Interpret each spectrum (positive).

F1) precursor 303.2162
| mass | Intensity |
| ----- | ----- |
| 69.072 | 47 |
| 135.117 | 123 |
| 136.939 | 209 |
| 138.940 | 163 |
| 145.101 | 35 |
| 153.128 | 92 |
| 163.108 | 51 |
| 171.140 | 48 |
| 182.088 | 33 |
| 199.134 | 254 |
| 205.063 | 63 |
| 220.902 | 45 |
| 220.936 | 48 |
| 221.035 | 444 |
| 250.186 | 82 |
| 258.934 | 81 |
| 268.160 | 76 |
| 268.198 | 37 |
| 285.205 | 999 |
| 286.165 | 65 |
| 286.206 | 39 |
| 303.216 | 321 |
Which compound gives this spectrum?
Likely formula C16H30O5 ([M+H]+, ion C16H31O5+). Retention 29 s.
Peak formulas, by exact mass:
303.216 = precursor
285.205 = C16H29O4+ (loss of H2O)
199.134 = C11H19O3+
153.128 = C10H17O+
135.117 = C10H15+

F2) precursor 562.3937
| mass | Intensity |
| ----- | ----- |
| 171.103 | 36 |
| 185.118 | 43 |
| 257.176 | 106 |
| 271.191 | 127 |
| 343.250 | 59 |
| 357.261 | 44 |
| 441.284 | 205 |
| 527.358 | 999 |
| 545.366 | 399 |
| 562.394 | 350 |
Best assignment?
Best formula C28H53N5O5 as [M+Na]+; not identified further. Retention 35 s.
Peak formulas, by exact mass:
562.394 = precursor
545.366 = C28H50N4NaO5+ (loss of NH3)
343.250 = C19H35O5+

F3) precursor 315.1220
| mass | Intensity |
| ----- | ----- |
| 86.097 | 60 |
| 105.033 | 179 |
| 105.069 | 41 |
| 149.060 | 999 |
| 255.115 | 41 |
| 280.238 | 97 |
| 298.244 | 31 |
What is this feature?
The ion is C18H19O5+. This ion alone may not settle the call. Retention 41 s.
Peak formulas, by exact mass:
149.060 = C9H9O2+
105.069 = C8H9+
105.033 = C7H5O+

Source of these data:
Organism or sample type: Homo sapiens
Clinical group: control (non-SIDS death)
Method: positive mode
Material: postmortem serum
Data set: Metabolomics Workbench ST000673 - GNPS - Lipidomics in (SIDS) Sudden Infant Death Syndrome
Tags: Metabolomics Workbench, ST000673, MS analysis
